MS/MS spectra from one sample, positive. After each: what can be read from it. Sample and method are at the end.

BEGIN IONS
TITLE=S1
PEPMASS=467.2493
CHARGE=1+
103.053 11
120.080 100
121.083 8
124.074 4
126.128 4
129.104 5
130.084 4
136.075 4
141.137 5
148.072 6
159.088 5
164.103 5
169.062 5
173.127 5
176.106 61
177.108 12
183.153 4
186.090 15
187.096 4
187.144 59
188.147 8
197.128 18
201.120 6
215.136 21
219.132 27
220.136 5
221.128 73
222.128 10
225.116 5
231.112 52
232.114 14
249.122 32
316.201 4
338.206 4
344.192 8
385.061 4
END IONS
Ion C22H35N4O7+, likely [M+H]+ of C22H34N4O7; structure open. Class: Polypeptides. RT 205 s.
Chance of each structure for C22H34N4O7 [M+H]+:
16% CC(C)CC(NC(=O)C(NC(=O)C(N)Cc1ccccc1)C(C)O)C(=O)NC(CO)C(=O)O (in silico)
7% CCC(C)C(NC(=O)C(NC(=O)C(N)Cc1ccccc1)C(C)O)C(=O)NC(CO)C(=O)O (in silico)
77% none of these
Fragment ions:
316.201 C18H26N3O2+ (loss of C4H9NO5)
249.122 C13H17N2O3+
231.112 C13H15N2O2+
222.128 C16H16N+
221.128 C12H17N2O2+
219.132 C9H19N2O4+
197.128 C10H17N2O2+
187.144 C9H19N2O2+
176.106 C11H14NO+
173.127 C8H17N2O2+
164.103 C5H14N3O3+
148.072 C4H10N3O3+
141.137 C8H17N2+
136.075 C8H10NO+
126.128 C8H16N+
120.080 C8H10N+
103.053 C8H7+

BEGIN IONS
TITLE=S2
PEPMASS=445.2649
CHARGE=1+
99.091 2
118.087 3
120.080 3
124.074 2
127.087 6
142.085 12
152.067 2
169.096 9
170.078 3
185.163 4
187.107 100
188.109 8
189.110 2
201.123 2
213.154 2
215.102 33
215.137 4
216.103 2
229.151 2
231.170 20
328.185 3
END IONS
Ion C20H37N4O7+, likely [M+H]+ of C20H36N4O7; structure open. Class: Polypeptides. RT 209 s.
Chance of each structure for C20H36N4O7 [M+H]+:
16% CC(C)CC(NC(=O)C(NC(=O)C(N)CC(=O)O)C(C)C)C(=O)NC(C(=O)O)C(C)C (in silico)
5% CCC(C)C(NC(=O)C(NC(=O)C(N)CC(=O)O)C(C)C)C(=O)NC(C(=O)O)C(C)C (in silico)
79% none of these
Fragment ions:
231.170 C11H23N2O3+
215.102 C9H15N2O4+
187.107 C8H15N2O3+
169.096 C8H13N2O2+
142.085 C7H12NO2+

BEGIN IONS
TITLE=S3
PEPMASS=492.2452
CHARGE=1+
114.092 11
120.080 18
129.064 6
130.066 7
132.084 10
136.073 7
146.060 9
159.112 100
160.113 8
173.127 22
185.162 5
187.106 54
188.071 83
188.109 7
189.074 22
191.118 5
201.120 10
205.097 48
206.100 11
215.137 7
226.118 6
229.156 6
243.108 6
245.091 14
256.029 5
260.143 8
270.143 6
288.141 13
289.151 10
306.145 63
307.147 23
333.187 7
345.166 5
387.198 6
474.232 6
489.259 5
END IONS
Ion C23H34N5O7+, likely [M+H]+ of C23H33N5O7; structure open. RT 218 s.
Chance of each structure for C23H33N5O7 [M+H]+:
21% CC(C)C(NC(=O)C(N)CO)C(=O)NC(C(=O)NC(Cc1c[nH]c2ccccc12)C(=O)O)C(C)O (in silico)
79% none of these
Fragment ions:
474.232 C23H32N5O6+ (loss of H2O)
306.145 C15H20N3O4+ (loss of C8H14N2O3)
288.141 C11H20N4O5+•
270.143 C12H20N3O4+
260.143 C19H18N+
256.029 C7H6N5O6+
245.091 C13H13N2O3+
243.108 C9H15N4O4+
226.118 C10H16N3O3+
215.137 C10H19N2O3+
205.097 C11H13N2O2+
191.118 C11H15N2O+
188.071 C11H10NO2+
173.127 C8H17N2O2+
159.112 C7H15N2O2+
146.060 C9H8NO+
120.080 C8H10N+

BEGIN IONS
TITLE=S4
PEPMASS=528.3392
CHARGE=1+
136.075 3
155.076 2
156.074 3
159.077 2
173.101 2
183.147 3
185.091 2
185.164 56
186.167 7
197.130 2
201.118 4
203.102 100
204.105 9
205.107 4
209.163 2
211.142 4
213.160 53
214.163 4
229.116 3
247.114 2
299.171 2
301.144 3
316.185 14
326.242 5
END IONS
Ion C25H46N5O7+, likely [M+H]+ of C25H45N5O7; structure open. Class: Polypeptides. RT 222 s.
Chance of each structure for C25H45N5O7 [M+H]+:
11% CC(C)CC(NC(=O)C(N)C(C)C)C(=O)NC(CC(C)C)C(=O)N1CCCC1C(=O)NC(CO)C(=O)O
89% none of these
Fragment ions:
326.242 C17H32N3O3+
316.185 C14H26N3O5+
213.160 C11H21N2O2+
203.102 C8H15N2O4+
185.164 C10H21N2O+

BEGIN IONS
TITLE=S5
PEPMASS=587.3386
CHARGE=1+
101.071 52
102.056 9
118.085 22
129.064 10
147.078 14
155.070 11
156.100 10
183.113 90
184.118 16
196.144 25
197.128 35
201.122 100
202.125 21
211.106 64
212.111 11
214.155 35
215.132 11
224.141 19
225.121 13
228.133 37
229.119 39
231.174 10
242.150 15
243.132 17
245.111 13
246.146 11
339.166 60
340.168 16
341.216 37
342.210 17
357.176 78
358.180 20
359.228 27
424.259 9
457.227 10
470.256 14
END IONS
Ion C26H47N6O9+, likely [M+H]+ of C26H46N6O9; structure open. Class: Carboxylic acids and derivatives. RT 225 s.
Fragment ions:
457.227 C20H33N4O8+ (loss of C6H14N2O)
424.259 C25H34N3O3+ (loss of CH13N3O6)
359.228 C16H31N4O5+
357.176 C15H25N4O6+
342.210 C14H32NO8+
245.111 C8H15N5O4+•
242.150 C11H20N3O3+
231.174 C16H23O+
229.119 C11H13N6+
228.133 C10H18N3O3+
224.141 C16H18N+
197.128 C10H17N2O2+
196.144 C10H18N3O+
183.113 C9H15N2O2+
155.070 C8H11O3+
147.078 C8H9N3+•
101.071 C4H9N2O+

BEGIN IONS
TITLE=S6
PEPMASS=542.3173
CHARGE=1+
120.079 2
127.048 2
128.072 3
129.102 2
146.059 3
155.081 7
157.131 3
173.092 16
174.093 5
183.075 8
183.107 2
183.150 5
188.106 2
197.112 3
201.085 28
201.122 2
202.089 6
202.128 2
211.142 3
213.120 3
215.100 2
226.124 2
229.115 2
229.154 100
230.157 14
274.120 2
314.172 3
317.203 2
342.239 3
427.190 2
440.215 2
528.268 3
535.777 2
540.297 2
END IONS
Composition C25H44N5O8+; not identified further. Class: Polypeptides. RT 249 s.
Fragment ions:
229.154 C11H21N2O3+
201.085 C6H11N5O3+•
173.092 C7H13N2O3+
155.081 C7H11N2O2+

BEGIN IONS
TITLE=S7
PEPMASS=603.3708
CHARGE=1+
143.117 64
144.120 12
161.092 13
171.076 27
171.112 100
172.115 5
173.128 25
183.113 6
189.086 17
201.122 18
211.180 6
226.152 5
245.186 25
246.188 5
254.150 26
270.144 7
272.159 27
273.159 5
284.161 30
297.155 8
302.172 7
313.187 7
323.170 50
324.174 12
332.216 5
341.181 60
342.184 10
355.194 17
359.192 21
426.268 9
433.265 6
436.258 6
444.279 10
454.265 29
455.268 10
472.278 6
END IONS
Ion C27H51N6O9+, likely [M+H]+ of C27H50N6O9; structure open. RT 252 s.
Fragment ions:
454.265 C21H36N5O6+ (loss of C6H15NO3)
444.279 C20H38N5O6+ (loss of C7H13NO3)
433.265 C19H37N4O7+ (loss of C8H14N2O2)
359.192 C15H27N4O6+
332.216 C15H30N3O5+
284.161 C13H22N3O4+
273.159 C16H21N2O2+
272.159 C12H22N3O4+
270.144 C12H20N3O4+
254.150 C12H20N3O3+
245.186 C12H25N2O3+
226.152 C6H20N5O4+
211.180 C12H23N2O+
201.122 C9H17N2O3+
189.086 C7H13N2O4+
173.128 C8H17N2O2+
171.112 C8H15N2O2+
171.076 C7H11N2O3+
161.092 C6H13N2O3+
143.117 C7H15N2O+

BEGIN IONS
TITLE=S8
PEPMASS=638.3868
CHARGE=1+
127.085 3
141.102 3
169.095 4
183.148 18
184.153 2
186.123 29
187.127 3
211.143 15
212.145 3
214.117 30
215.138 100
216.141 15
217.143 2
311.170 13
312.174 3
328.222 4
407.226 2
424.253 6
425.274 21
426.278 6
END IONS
Ion C30H52N7O8+, likely [M+H]+ of C30H51N7O8; structure open. RT 257 s.
Fragment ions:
425.274 C21H37N4O5+
424.253 C20H34N5O5+
215.138 C10H19N2O3+
214.117 C9H16N3O3+
211.143 C11H19N2O2+
186.123 C8H16N3O2+
183.148 C10H19N2O+

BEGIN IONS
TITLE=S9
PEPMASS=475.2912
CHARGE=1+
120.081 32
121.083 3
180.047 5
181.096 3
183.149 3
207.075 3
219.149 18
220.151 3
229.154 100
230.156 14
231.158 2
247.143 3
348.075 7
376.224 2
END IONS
Ion C25H39N4O5+, likely [M+H]+ of C25H38N4O5; structure open. RT 274 s.
Chance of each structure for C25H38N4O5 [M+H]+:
12% CCC(C)C(NC(=O)C1CCCN1C(=O)C(Cc1ccccc1)NC(=O)C(N)C(C)C)C(=O)O (in silico)
5% CC(C)CC(NC(=O)C1CCCN1C(=O)C(Cc1ccccc1)NC(=O)C(N)C(C)C)C(=O)O (in silico)
83% none of these
Fragment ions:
229.154 C11H21N2O3+
219.149 C13H19N2O+
120.081 C8H10N+

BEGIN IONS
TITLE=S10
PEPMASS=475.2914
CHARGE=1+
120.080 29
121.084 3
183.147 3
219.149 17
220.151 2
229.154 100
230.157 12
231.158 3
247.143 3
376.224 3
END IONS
Ion C25H39N4O5+, likely [M+H]+ of C25H38N4O5; structure open. RT 276 s.
Chance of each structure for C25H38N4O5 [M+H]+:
12% CCC(C)C(NC(=O)C1CCCN1C(=O)C(Cc1ccccc1)NC(=O)C(N)C(C)C)C(=O)O (in silico)
5% CC(C)CC(NC(=O)C1CCCN1C(=O)C(Cc1ccccc1)NC(=O)C(N)C(C)C)C(=O)O (in silico)
83% none of these
Fragment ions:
229.154 C11H21N2O3+
219.149 C13H19N2O+
120.080 C8H10N+

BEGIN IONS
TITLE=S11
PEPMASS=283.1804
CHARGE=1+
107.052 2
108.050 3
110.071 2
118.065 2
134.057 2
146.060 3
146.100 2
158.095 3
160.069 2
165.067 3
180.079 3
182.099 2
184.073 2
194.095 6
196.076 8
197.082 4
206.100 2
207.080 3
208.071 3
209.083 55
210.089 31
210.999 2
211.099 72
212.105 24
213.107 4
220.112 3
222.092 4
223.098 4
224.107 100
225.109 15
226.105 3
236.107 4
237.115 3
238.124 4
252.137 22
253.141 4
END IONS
Ion C18H23N2O+, likely [M+H]+ of C18H22N2O; structure open. RT 286 s.
Chance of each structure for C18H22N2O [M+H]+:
45% CNCCCN1c2ccccc2CCc2cc(O)ccc21
5% CNCCCN1c2ccccc2CCc2ccc(O)cc21 (in silico)
50% none of these
Fragment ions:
252.137 C17H18NO+ (loss of CH5N)
224.107 C15H14NO+ (loss of C3H9N)
211.099 C14H13NO+•
209.083 C14H11NO+•
196.076 C13H10NO+ (loss of C5H13N)
194.095 C14H12N+ (loss of C4H11NO)

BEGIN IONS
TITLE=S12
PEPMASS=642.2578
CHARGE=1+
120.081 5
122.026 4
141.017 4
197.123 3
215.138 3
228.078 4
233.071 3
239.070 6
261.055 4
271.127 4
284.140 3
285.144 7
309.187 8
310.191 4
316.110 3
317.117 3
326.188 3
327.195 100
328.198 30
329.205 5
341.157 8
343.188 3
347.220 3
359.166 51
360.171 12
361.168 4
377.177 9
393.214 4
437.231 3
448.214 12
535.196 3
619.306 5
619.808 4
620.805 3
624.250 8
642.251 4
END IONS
Ion C29H34F2N9O6+; neutral C29H33F2N9O6, RDBE 17; structure open. RT 286 s.
Fragment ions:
642.251 C29H34F2N9O6+ precursor
624.250 C29H32F2N9O5+ (loss of H2O)
141.017 C6H5O4+

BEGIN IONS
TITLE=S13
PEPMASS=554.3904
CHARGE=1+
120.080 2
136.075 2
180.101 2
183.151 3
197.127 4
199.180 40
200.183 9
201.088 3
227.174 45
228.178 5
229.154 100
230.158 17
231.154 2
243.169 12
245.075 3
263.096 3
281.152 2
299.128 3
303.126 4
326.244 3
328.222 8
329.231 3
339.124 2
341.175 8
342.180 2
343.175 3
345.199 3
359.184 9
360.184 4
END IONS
Ion C28H52N5O6+, likely [M+H]+ of C28H51N5O6; structure open. RT 290 s.
Fragment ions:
328.222 C16H30N3O4+
243.169 C12H23N2O3+
229.154 C11H21N2O3+
227.174 C12H23N2O2+
199.180 C11H23N2O+

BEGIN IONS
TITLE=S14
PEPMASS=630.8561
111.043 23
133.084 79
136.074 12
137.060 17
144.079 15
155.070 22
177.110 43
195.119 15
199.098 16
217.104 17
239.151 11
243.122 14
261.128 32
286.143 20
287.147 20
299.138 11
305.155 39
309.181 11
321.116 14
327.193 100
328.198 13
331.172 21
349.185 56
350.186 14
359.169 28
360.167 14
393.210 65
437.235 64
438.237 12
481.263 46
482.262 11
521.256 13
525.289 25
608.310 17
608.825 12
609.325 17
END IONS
Unknown. RT 291 s.

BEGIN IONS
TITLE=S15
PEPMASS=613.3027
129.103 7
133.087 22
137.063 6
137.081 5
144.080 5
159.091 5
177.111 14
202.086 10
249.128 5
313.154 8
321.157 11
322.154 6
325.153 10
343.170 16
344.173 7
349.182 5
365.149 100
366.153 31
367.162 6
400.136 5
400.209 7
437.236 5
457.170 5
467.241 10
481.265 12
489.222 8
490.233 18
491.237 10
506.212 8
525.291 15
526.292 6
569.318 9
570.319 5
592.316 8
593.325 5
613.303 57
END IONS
Not annotated. RT 325 s.

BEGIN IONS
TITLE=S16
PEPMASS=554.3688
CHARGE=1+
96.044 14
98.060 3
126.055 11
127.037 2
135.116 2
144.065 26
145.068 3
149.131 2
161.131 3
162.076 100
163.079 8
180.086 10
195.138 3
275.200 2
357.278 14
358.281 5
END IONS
Ion C30H52NO8+, likely [M+H]+ of C30H51NO8; structure open. RT 338 s.
Chance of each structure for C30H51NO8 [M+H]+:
17% CC(CCC(=O)O)C1CCC2C3C(OC4OC(CO)C(O)C(O)C4N)CC4CC(O)CCC4(C)C3CCC12C (in silico)
3% CC(CCC(=O)O)C1CCC2C3C(O)CC4CC(OC5OC(CO)C(O)C(O)C5N)CCC4(C)C3CCC12C (in silico)
80% none of these
Fragment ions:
357.278 C24H37O2+ (loss of C6H15NO6)
180.086 C6H14NO5+
162.076 C6H12NO4+
144.065 C6H10NO3+
126.055 C6H8NO2+
96.044 C5H6NO+

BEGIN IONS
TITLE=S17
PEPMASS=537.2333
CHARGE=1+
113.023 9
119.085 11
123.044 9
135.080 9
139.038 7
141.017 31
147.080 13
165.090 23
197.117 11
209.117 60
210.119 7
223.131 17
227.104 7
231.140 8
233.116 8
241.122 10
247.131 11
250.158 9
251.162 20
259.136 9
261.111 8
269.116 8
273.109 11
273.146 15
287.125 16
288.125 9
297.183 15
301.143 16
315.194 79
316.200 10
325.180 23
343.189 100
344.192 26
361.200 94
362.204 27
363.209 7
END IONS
Composition C27H37O11+; not identified further. RT 354 s.
Fragment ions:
361.200 C21H29O5+ (loss of C6H8O6)
343.189 C21H27O4+ (loss of C6H10O7)
325.180 C21H25O3+
315.194 C20H27O3+
301.143 C18H21O4+
297.183 C20H25O2+
287.125 C17H19O4+
273.146 C17H21O3+
269.116 C17H17O3+
261.111 C15H17O4+
251.162 C15H23O3+
247.131 C15H19O3+
241.122 C16H17O2+
233.116 C14H17O3+
223.131 C13H19O3+
209.117 C12H17O3+
197.117 C11H17O3+
165.090 C10H13O2+
147.080 C10H11O+
141.017 C6H5O4+
139.038 C7H7O3+
135.080 C9H11O+
123.044 C7H7O2+
119.085 C9H11+
113.023 C5H5O3+

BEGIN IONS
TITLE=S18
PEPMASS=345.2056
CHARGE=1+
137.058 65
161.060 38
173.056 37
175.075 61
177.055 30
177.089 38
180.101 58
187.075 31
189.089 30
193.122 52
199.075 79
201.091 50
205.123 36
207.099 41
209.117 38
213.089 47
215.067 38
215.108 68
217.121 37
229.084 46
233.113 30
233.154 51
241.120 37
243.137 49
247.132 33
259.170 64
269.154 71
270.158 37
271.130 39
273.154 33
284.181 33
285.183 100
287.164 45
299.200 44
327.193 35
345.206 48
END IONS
Composition C21H29O4+; not identified further. RT 363 s.
Chance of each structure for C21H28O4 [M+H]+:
15% 11-Nor-9-carboxy-.DELTA.9-THC, CCCCCc1cc(O)c2c(c1)OC(C)(C)C1CCC(C(=O)O)=CC21
85% none of these
Fragment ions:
345.206 C21H29O4+ precursor
327.193 C21H27O3+ (loss of H2O)
299.200 C20H27O2+ (loss of CH2O2)
287.164 C18H23O3+ (loss of C3H6O)
285.183 C19H25O2+ (loss of C2H4O2)
269.154 C18H21O2+ (loss of C3H8O2)
247.132 C15H19O3+ (loss of C6H10O)
243.137 C16H19O2+ (loss of C5H10O2)
241.120 C16H17O2+ (loss of C5H12O2)
229.084 C14H13O3+ (loss of C7H16O)
217.121 C14H17O2+ (loss of C7H12O2)
213.089 C14H13O2+ (loss of C7H16O2)
209.117 C12H17O3+ (loss of C9H12O)
205.123 C13H17O2+ (loss of C8H12O2)
201.091 C13H13O2+ (loss of C8H16O2)
199.075 C13H11O2+ (loss of C8H18O2)
193.122 C12H17O2+ (loss of C9H12O2)
187.075 C12H11O2+ (loss of C9H18O2)
177.055 C10H9O3+ (loss of C11H20O)
175.075 C11H11O2+ (loss of C10H18O2)
161.060 C10H9O2+ (loss of C11H20O2)
137.058 C8H9O2+

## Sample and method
Listed for the study as a whole: Homo sapiens, Rattus norvegicus
Acquired on: maXis
Preparation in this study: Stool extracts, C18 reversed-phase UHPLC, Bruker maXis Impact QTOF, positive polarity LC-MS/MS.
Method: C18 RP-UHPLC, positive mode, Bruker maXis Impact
Material: stool
Study: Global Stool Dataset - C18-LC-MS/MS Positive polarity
